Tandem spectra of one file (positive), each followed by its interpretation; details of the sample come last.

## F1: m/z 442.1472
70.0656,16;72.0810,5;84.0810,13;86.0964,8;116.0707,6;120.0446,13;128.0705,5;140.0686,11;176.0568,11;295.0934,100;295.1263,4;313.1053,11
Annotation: C19H19N7O6, seen as [M+H]+; assigned to folic acid, Nc1nc(=O)c2nc(CNc3ccc(C(=O)NC(CCC(=O)O)C(=O)O)cc3)cnc2[nH]1. Likely class: Carboxylic acids and derivatives. RT 132 s.
Structure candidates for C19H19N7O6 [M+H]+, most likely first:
0.93 folic acid, Nc1nc(=O)c2nc(CNc3ccc(C(=O)NC(CCC(=O)O)C(=O)O)cc3)cnc2[nH]1
0.07 none of these
Peak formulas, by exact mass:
70.0656 C4H8N+
72.0810 C4H10N+
84.0810 C5H10N+
86.0964 C5H12N+
116.0707 C5H10NO2+
120.0446 C7H6NO+
128.0705 C6H10NO2+
176.0568 C7H6N5O+ (piece *Cc1cnc2[nH]c(N)nc(=O)c2n1)
313.1053 C14H13N6O3+

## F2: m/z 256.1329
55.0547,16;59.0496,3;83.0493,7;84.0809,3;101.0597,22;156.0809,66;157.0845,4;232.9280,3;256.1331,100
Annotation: Ion C16H18NO2+, likely [M]+ of C16H18NO2; structure open. Likely class: Pyridines and derivatives. RT 147 s.
Structure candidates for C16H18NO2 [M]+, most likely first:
0.18 O=C(O)CCCC[n+]1ccc(-c2ccccc2)cc1 (in silico)
0.03 O=C(O)CCCC[n+]1cccc(-c2ccccc2)c1 (in silico)
0.79 none of these
Peak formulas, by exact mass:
55.0547 C4H7+
59.0496 C3H7O+
83.0493 C5H7O+
84.0809 C5H10N+
101.0597 C5H9O2+
156.0809 C11H10N+
256.1331 precursor

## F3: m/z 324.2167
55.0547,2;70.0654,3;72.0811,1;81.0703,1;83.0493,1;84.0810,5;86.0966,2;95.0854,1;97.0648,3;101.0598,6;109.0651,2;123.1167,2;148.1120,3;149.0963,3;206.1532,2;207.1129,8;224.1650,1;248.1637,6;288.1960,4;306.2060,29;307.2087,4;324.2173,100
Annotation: Tentative composition C18H30NO4+. RT 119 s.
Peak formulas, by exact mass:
55.0547 C4H7+
70.0654 C4H8N+
72.0811 C4H10N+
81.0703 C6H9+
83.0493 C5H7O+
84.0810 C5H10N+
86.0966 C5H12N+
95.0854 C7H11+
97.0648 C6H9O+
101.0598 C5H9O2+
109.0651 C7H9O+
123.1167 C9H15+
148.1120 C10H14N+
149.0963 C10H13O+
206.1532 C13H20NO+
224.1650 C13H22NO2+
248.1637 C15H22NO2+ (loss of C3H8O2)
288.1960 C18H26NO2+ (loss of 2 H2O)
306.2060 C18H28NO3+ (loss of H2O)
324.2173 precursor

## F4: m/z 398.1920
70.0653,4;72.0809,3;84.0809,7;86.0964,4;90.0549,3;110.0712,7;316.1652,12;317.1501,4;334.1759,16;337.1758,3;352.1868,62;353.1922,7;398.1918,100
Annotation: Tentative composition C18H28N3O7+. RT 135 s.
Peak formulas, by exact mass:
70.0653 C4H8N+
72.0809 C4H10N+
84.0809 C5H10N+
86.0964 C5H12N+
90.0549 C3H8NO2+
110.0712 C5H8N3+
316.1652 C17H22N3O3+ (loss of CH6O4)
317.1501 C17H21N2O4+ (loss of CH7NO3)
334.1759 C17H24N3O4+ (loss of CH2O2 + H2O)
337.1758 C17H25N2O5+ (loss of CH3NO2)
352.1868 C17H26N3O5+ (loss of CH2O2)
398.1918 precursor

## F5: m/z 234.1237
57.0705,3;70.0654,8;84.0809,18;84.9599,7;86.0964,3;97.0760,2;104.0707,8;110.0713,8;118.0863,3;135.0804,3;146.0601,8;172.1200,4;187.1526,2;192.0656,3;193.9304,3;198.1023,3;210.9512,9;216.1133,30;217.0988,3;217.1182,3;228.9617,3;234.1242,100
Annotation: Composition C12H16N3O2+; not identified further. RT 137 s.
Peak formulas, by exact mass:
57.0705 C4H9+
70.0654 C4H8N+
84.0809 C5H10N+
86.0964 C5H12N+
97.0760 C5H9N2+
104.0707 C4H10NO2+
110.0713 C5H8N3+
118.0863 C5H12NO2+
135.0804 C9H11O+ (loss of C3H5N3O)
146.0601 C9H8NO+ (loss of C3H8N2O)
198.1023 C12H12N3+ (loss of 2 H2O)
216.1133 C12H14N3O+ (loss of H2O)
234.1242 precursor

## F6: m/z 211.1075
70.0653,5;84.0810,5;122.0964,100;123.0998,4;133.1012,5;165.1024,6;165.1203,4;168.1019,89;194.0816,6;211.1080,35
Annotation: Composition C10H15N2O3+; not identified further. RT 152 s.
Peak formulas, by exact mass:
70.0653 C4H8N+
84.0810 C5H10N+
122.0964 C8H12N+ (loss of C2H3NO3)
165.1024 C9H13N2O+ (loss of CH2O2)
168.1019 C9H14NO2+ (loss of HNCO)
194.0816 C10H12NO3+ (loss of NH3)
211.1080 precursor

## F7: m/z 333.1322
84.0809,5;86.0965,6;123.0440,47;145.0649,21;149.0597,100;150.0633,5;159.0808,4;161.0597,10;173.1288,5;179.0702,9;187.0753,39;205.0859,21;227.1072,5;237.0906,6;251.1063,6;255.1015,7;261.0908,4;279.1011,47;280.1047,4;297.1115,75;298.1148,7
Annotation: Composition C18H21O6+; not identified further. RT 161 s.
Peak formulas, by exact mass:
123.0440 C7H7O2+
145.0649 C10H9O+
149.0597 C9H9O2+
159.0808 C11H11O+
161.0597 C10H9O2+
179.0702 C10H11O3+
187.0753 C12H11O2+
205.0859 C12H13O3+
227.1072 C15H15O2+
237.0906 C16H13O2+ (loss of C2H8O4)
251.1063 C17H15O2+ (loss of CH6O4)
255.1015 C16H15O3+ (loss of C2H6O3)
261.0908 C18H13O2+ (loss of H8O4)
279.1011 C18H15O3+ (loss of 3 H2O)
297.1115 C18H17O4+ (loss of 2 H2O)

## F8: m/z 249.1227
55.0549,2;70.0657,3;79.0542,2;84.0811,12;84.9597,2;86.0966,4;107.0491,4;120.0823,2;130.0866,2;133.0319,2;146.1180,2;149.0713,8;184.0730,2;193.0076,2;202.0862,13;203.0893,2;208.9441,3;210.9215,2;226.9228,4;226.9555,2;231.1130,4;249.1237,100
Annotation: Tentative composition C13H17N2O3+. RT 127 s.
Peak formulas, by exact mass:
55.0549 C4H7+
70.0657 C4H8N+
79.0542 C6H7+
84.0811 C5H10N+
86.0966 C5H12N+
107.0491 C7H7O+
130.0866 C6H12NO2+
149.0713 C8H9N2O+
202.0862 C12H12NO2+ (loss of CH5NO)
231.1130 C13H15N2O2+ (loss of H2O)
249.1237 precursor

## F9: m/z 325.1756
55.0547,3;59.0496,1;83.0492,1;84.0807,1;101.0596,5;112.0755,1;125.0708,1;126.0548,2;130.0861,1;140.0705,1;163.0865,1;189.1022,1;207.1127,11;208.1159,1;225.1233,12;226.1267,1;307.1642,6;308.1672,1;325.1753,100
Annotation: Tentative composition C16H25N2O5+. RT 144 s.
Peak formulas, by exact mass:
55.0547 C4H7+
59.0496 C3H7O+
83.0492 C5H7O+
84.0807 C5H10N+
101.0596 C5H9O2+
112.0755 C6H10NO+
125.0708 C6H9N2O+
126.0548 C6H8NO2+
130.0861 C6H12NO2+
140.0705 C7H10NO2+
163.0865 C9H11N2O+
189.1022 C11H13N2O+
207.1127 C11H15N2O2+
225.1233 C11H17N2O3+
307.1642 C16H23N2O4+ (loss of H2O)
325.1753 precursor

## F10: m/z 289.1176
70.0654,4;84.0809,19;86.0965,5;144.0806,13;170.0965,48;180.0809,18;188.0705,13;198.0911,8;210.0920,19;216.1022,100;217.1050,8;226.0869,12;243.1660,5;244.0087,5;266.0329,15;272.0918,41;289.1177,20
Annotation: Composition C15H17N2O4+; not identified further. Likely class: Harmala alkaloids. RT 136 s.
Peak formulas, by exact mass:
70.0654 C4H8N+
84.0809 C5H10N+
86.0965 C5H12N+
144.0806 C10H10N+
170.0965 C12H12N+
180.0809 C13H10N+
188.0705 C11H10NO2+
198.0911 C13H12NO+ (loss of C2H5NO3)
210.0920 C14H12NO+ (loss of CH5NO3)
216.1022 C13H14NO2+ (loss of C2H3NO2)
226.0869 C14H12NO2+ (loss of CH5NO2)
272.0918 C15H14NO4+ (loss of NH3)
289.1177 precursor

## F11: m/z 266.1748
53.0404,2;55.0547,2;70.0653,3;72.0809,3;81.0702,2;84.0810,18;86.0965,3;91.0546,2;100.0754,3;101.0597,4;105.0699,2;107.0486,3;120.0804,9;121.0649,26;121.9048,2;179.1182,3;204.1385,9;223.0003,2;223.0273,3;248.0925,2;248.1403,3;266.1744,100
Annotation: Composition C15H24NO3+; not identified further. RT 154 s.
Peak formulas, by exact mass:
55.0547 C4H7+
70.0653 C4H8N+
72.0809 C4H10N+
81.0702 C6H9+
84.0810 C5H10N+
86.0965 C5H12N+
91.0546 C7H7+
100.0754 C5H10NO+
101.0597 C5H9O2+
105.0699 C8H9+
107.0486 C7H7O+
120.0804 C8H10N+
121.0649 C8H9O+
204.1385 C13H18NO+ (loss of C2H6O2)
248.1403 C15H20O3+•
266.1744 precursor

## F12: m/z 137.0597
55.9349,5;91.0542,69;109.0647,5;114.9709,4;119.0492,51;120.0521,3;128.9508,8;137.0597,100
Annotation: [M+H]+ of Phenylacetic acid (C8H8O2); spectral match. O=C(O)Cc1ccccc1. Belongs to Benzene and substituted derivatives. RT 149 s.
Peak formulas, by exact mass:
91.0542 C7H7+ benzyl/tropylium
109.0647 C7H9O+ (loss of CO)
119.0492 C8H7O+ (loss of H2O)
137.0597 precursor

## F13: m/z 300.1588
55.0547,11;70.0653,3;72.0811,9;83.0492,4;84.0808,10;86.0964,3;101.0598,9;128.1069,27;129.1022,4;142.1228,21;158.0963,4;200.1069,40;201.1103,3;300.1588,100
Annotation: Composition C18H22NO3+; not identified further. RT 154 s.
Peak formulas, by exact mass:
55.0547 C4H7+
70.0653 C4H8N+
72.0811 C4H10N+
83.0492 C5H7O+
84.0808 C5H10N+
86.0964 C5H12N+
101.0598 C5H9O2+
128.1069 C7H14NO+
142.1228 C8H16NO+
158.0963 C11H12N+
200.1069 C13H14NO+
300.1588 precursor

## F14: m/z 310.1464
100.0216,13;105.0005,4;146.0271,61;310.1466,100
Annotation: Formula only (level 4): C16H23NO3S, [M+H]+. RT 120 s.
Peak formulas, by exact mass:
100.0216 C4H6NS+
105.0005 C3H5O2S+
146.0271 C5H8NO2S+
310.1466 precursor

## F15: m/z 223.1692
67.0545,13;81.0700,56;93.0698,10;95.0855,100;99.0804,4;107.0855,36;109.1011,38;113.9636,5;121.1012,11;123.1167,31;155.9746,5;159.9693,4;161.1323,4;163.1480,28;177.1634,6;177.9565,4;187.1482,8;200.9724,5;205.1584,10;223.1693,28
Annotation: Composition C14H23O2+; not identified further. RT 156 s.
Peak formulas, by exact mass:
67.0545 C5H7+
81.0700 C6H9+
93.0698 C7H9+
95.0855 C7H11+
99.0804 C6H11O+
107.0855 C8H11+
109.1011 C8H13+
121.1012 C9H13+
123.1167 C9H15+
161.1323 C12H17+ (loss of C2H6O2)
163.1480 C12H19+ (loss of C2H4O2)
177.1634 C13H21+ (loss of CH2O2)
187.1482 C14H19+ (loss of 2 H2O)
205.1584 C14H21O+ (loss of H2O)
223.1693 precursor

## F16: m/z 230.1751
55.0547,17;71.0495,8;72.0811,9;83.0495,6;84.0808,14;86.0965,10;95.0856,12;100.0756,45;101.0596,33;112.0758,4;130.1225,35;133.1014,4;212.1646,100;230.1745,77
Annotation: Composition C12H24NO3+; not identified further. RT 152 s.
Peak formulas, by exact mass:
55.0547 C4H7+
71.0495 C4H7O+
72.0811 C4H10N+
83.0495 C5H7O+
84.0808 C5H10N+
86.0965 C5H12N+
95.0856 C7H11+
100.0756 C5H10NO+
101.0596 C5H9O2+
112.0758 C6H10NO+
130.1225 C7H16NO+
133.1014 C10H13+ (loss of C2H11NO3)
212.1646 C12H22NO2+ (loss of H2O)
230.1745 precursor

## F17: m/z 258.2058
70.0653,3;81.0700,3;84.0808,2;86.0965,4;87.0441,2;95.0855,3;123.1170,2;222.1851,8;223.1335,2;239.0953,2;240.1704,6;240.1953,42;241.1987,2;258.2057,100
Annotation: Ion C14H28NO3+, likely [M+H]+ of C14H27NO3; structure open. RT 160 s.
Structure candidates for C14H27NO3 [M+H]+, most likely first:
0.13 CC1NC(CCCCCCCC(=O)O)CCC1O
0.87 none of these
Peak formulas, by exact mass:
70.0653 C4H8N+
81.0700 C6H9+
84.0808 C5H10N+
86.0965 C5H12N+
87.0441 C4H7O2+
95.0855 C7H11+
123.1170 C9H15+
222.1851 C14H24NO+ (loss of 2 H2O)
240.1953 C14H26NO2+ (loss of H2O)
258.2057 precursor

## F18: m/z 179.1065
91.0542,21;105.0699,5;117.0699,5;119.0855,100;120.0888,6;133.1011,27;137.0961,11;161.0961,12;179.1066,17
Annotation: Level 3: related to the [M+H-H2O]+ ion of 3-hydroxy-4,6-nonadienoic acid, CCC=CC=CC(O)CC(=O)O, with +C2H2 (+26.0157 Da). Ion formula C11H15O2+. Probably C2H2 more (two carbons and a double bond); the site is not known. The link is tentative. RT 163 s.
Peak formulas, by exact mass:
91.0542 C7H7+ (loss of C4H8O2)
105.0699 C8H9+ (loss of C3H6O2)
117.0699 C9H9+ (loss of C2H6O2)
119.0855 C9H11+ (loss of C2H4O2)
133.1011 C10H13+ (loss of CH2O2)
137.0961 C9H13O+ (loss of C2H2O)
161.0961 C11H13O+ (loss of H2O)
179.1066 precursor

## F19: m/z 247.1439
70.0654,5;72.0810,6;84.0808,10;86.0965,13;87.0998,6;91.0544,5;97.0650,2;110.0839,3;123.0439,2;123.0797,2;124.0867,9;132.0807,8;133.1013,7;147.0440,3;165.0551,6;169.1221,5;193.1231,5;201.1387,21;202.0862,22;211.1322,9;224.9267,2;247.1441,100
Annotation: Composition C14H19N2O2+; not identified further. RT 153 s.
Peak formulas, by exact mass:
70.0654 C4H8N+
72.0810 C4H10N+
84.0808 C5H10N+
86.0965 C5H12N+
91.0544 C7H7+
97.0650 C6H9O+
123.0439 C7H7O2+
123.0797 C8H11O+
132.0807 C9H10N+
133.1013 C10H13+
147.0440 C9H7O2+
169.1221 C10H17O2+ (loss of C4H2N2)
193.1231 C12H17O2+ (loss of C2H2N2)
201.1387 C13H17N2+ (loss of CH2O2)
202.0862 C12H12NO2+ (loss of C2H7N)
247.1441 precursor

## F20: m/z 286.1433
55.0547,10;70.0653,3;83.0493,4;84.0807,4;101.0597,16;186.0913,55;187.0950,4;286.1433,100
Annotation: Composition C17H20NO3+; not identified further. RT 131 s.
Peak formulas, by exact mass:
55.0547 C4H7+
70.0653 C4H8N+
83.0493 C5H7O+
84.0807 C5H10N+
101.0597 C5H9O2+
186.0913 C12H12NO+
286.1433 precursor

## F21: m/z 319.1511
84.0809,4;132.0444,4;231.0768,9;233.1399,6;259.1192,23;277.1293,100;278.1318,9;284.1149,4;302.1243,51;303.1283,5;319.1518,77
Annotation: Tentative composition C14H19N6O3+. RT 115 s.
Peak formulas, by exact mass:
84.0809 C5H10N+
132.0444 C8H6NO+
231.0768 C12H11N2O3+ (loss of C2H8N4)
233.1399 C12H17N4O+ (loss of C2H2N2O2)
259.1192 C13H15N4O2+ (loss of CH4N2O)
277.1293 C13H17N4O3+ (loss of CH2N2)
284.1149 C14H14N5O2+ (loss of H2O + NH3)
302.1243 C14H16N5O3+ (loss of NH3)
319.1518 precursor

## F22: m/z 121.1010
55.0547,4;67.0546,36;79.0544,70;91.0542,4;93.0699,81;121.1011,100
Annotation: Composition C9H13+; not identified further. RT 160 s.
Peak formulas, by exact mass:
55.0547 C4H7+ (loss of C5H6)
67.0546 C5H7+ (loss of C4H6)
79.0544 C6H7+ (loss of C3H6)
91.0542 C7H7+ (loss of C2H6)
93.0699 C7H9+ (loss of C2H4)
121.1011 precursor

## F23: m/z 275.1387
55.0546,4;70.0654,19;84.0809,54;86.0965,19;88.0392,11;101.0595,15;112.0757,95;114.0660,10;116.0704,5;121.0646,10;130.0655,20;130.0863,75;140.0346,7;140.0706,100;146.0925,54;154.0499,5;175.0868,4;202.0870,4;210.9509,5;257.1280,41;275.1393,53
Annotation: Ion C15H19N2O3+, likely [M+H]+ of C15H18N2O3; structure open. RT 149 s.
Structure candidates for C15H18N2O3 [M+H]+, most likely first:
0.10 O=C(O)CCCCNCC(=O)c1c[nH]c2ccccc12 (in silico)
0.90 none of these
Peak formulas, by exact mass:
55.0546 C4H7+
70.0654 C4H8N+
84.0809 C5H10N+
86.0965 C5H12N+
88.0392 C3H6NO2+
101.0595 C5H9O2+
112.0757 C6H10NO+
116.0704 C5H10NO2+
121.0646 C8H9O+
130.0655 C9H8N+
130.0863 C6H12NO2+
140.0346 C6H6NO3+
140.0706 C7H10NO2+
154.0499 C7H8NO3+
175.0868 C10H11N2O+
202.0870 C12H12NO2+ (loss of C3H7NO)
257.1280 C15H17N2O2+ (loss of H2O)
275.1393 precursor

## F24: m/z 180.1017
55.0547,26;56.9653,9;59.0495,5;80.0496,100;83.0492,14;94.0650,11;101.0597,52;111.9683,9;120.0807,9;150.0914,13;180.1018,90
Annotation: Composition C10H14NO2+; not identified further. RT 140 s.
Structure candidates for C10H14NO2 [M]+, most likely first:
0.29 carboxybutylpyridinium, O=C(O)CCCC[n+]1ccccc1
0.71 none of these
Peak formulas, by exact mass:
55.0547 C4H7+
59.0495 C3H7O+
80.0496 C5H6N+
83.0492 C5H7O+ (loss of C5H7NO)
94.0650 C6H8N+ (loss of C4H6O2)
101.0597 C5H9O2+ (loss of C5H5N)
120.0807 C8H10N+ (loss of C2H4O2)
150.0914 C9H12NO+ (loss of CH2O)
180.1018 precursor

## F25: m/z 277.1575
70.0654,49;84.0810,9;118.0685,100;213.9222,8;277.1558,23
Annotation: Ion C12H25N2O3S+, likely [M+H]+ of C12H24N2O3S; structure open. Likely class: Carboxylic acids and derivatives. RT 121 s.
Peak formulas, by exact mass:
70.0654 C4H8N+
84.0810 C5H10N+
118.0685 C5H12NS+
277.1558 precursor

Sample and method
Sample origin: Mus musculus
Acquired on: Q Exactive
Preparation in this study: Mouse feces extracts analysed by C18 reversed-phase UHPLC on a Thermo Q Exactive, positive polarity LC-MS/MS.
Material: feces
Medium: normal chow diet
Genotype: Fpr1 knockout
Study: SEED - Fpr1
